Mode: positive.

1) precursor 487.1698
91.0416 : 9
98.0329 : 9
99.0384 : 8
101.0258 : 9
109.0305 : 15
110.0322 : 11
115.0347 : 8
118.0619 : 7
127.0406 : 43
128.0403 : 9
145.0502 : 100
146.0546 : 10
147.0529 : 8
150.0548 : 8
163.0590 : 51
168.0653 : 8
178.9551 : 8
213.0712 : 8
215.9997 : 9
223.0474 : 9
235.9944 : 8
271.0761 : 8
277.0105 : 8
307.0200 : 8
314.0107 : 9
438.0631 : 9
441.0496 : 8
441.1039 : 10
The ion is C18H31O15+. Observed at 320 s.
Fragment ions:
127.0406 C6H7O3+
145.0502 C6H9O4+
163.0590 C6H11O5+
213.0712 C17H9+

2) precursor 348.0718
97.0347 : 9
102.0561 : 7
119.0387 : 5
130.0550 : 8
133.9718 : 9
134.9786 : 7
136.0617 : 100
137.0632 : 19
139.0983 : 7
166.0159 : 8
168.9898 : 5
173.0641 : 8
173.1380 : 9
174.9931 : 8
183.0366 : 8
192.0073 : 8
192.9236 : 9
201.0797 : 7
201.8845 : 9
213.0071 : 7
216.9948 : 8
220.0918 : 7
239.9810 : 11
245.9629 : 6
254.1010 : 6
[M+H]+ of C10H14N5O7P: adenosine 5'-monophosphate, Nc1ncnc2c1ncn2C1OC(COP(=O)(O)O)C(O)C1O, or an isomer much like it. Observed at 474 s.
Fragment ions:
102.0561 C4H8NO2+
139.0983 C6H11N4+
192.0073 C5H7NO5P+
213.0071 C7H6N2O4P+
Possible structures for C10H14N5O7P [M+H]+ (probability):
adenosine 5'-monophosphate, Nc1ncnc2c1ncn2C1OC(COP(=O)(O)O)C(O)C1O: 0.48
3'-AMP, Nc1ncnc2c1ncn2C1OC(CO)C(OP(=O)(O)O)C1O: 0.18
2'-Adenylic acid, Nc1ncnc2c1ncn2C1OC(CO)C(O)C1OP(=O)(O)O: 0.10
Nc1ncnc2c1ncn2C1OC(C(O)P(=O)(O)O)C(O)C1O: 0.06
other: 0.18

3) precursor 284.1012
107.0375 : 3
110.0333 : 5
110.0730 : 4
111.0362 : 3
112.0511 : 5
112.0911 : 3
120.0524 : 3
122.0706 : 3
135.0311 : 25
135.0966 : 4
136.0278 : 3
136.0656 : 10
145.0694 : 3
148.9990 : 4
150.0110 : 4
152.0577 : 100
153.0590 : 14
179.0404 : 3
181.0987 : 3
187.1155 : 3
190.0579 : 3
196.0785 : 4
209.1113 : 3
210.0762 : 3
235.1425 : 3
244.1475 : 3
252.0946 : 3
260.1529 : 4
C10H14N5O5+; most likely C10H13N5O5 as [M+H]+. No structure assigned. Class: Purine nucleosides. Observed at 805 s.
Fragment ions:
112.0511 C4H6N3O+
135.0311 C5H3N4O+
152.0577 C5H6N5O+
Possible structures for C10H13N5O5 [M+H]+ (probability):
Guanosine, Nc1nc2c(ncn2C2OC(CO)C(O)C2O)c(=O)[nH]1: 0.07
Nc1c2ncn(C3OC(CO)C(O)C3O)c2nc[n+]1[O-]: 0.06
Crotonoside, Nc1nc(O)nc2c1ncn2C1OC(CO)C(O)C1O: 0.03
other: 0.84

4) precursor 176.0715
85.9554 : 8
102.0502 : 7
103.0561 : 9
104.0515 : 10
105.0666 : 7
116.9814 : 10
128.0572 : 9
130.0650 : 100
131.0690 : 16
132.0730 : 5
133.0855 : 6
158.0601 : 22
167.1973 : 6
C10H10NO2+; most likely C10H9NO2 as [M+H]+. No structure assigned. Observed at 873 s.
Fragment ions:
130.0650 C9H8N+ (CH2O2 lost)
158.0601 C10H8NO+ (H2O lost)
Possible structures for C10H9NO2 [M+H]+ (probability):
Indole-3-acetic acid, O=C(O)Cc1c[nH]c2ccccc12: 0.09
2-Methylquinoline-3,4-diol, Cc1nc2ccccc2c(O)c1O: 0.04
other: 0.87

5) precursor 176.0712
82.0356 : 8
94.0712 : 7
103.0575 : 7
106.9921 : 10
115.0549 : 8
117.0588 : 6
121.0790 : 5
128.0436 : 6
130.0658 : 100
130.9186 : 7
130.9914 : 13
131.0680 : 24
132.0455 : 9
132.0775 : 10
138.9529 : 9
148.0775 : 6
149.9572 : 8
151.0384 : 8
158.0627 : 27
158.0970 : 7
C10H10NO2+; most likely C10H9NO2 as [M+H]+. No structure assigned. Observed at 878 s.
Fragment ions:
115.0549 C9H7+ (CH3NO2 lost)
130.0658 C9H8N+ (CH2O2 lost)
132.0455 C8H6NO+ (C2H4O lost)

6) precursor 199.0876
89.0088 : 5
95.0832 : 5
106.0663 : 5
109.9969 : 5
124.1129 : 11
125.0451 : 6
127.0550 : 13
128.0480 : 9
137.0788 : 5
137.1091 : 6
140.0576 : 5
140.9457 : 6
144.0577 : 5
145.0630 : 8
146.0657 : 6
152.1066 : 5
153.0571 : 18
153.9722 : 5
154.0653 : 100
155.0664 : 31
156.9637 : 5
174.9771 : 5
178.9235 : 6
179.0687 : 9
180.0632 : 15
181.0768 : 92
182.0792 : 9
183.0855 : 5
C12H11N2O+; most likely C12H10N2O as [M+H]+. No structure assigned. Observed at 971 s.
Fragment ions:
106.0663 C7H8N+ (C5H3NO lost)
127.0550 C10H7+ (C2H4N2O lost)
128.0480 C9H6N+ (C3H5NO lost)
154.0653 C11H8N+ (CH3NO lost)
181.0768 C12H9N2+ (H2O lost)
Possible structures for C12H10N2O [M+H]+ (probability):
2-hydroxy-1-methylpyrido[3,4-b]indole, Cc1c2nc3ccccc3c-2ccn1O: 0.15
other: 0.85

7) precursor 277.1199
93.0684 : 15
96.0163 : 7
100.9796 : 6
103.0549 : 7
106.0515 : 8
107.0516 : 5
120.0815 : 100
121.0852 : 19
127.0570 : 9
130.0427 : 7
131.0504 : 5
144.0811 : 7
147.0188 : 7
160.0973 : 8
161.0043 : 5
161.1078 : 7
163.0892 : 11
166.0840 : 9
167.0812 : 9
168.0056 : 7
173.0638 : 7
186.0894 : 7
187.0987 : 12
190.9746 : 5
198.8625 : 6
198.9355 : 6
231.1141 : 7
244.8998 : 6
C14H17N2O4+; most likely C14H16N2O4 as [M+H]+. No structure assigned. Class: Carboxylic acids and derivatives. Observed at 1118 s.
Fragment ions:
93.0684 C7H9+
103.0549 C8H7+
106.0515 C3H8NO3+
120.0815 C8H10N+
131.0504 C9H7O+
144.0811 C10H10N+
161.1078 C10H13N2+
167.0812 C8H11N2O2+
231.1141 C13H15N2O2+ (CH2O2 lost)

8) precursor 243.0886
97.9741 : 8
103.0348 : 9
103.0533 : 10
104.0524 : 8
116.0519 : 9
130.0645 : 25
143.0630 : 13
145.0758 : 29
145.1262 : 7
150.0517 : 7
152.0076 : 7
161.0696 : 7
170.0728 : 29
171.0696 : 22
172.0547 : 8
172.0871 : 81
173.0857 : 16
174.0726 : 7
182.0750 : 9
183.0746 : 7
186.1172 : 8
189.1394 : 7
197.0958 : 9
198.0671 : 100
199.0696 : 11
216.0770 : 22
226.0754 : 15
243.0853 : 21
Tentative: lumichrome (C12H10N4O2, [M+H]+), Cc1cc2nc3nc(O)nc(O)c3nc2cc1C, or a close isomer. Compound class: Organoheterocyclic compounds > Pteridines and derivatives. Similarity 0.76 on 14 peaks. Observed at 1234 s.
Fragment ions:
103.0533 C8H7+
130.0645 C9H8N+
145.0758 C9H9N2+ (C3H2N2O2 lost)
172.0871 C10H10N3+ (C2HNO2 lost)
198.0671 C11H8N3O+ (CH3NO lost)
216.0770 C11H10N3O2+ (HCN lost)
243.0853 precursor

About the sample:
Sample origin: Pseudomonas aeruginosa
Instrument: maXis
Study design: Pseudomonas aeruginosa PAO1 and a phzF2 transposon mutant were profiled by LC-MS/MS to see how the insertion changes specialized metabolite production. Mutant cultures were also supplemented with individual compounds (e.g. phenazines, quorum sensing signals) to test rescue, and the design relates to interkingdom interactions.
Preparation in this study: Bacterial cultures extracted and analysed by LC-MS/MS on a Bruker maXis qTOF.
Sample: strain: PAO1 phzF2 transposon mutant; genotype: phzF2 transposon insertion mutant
Project: Paeruginosa PAO1 - PhzF2 metabolomics
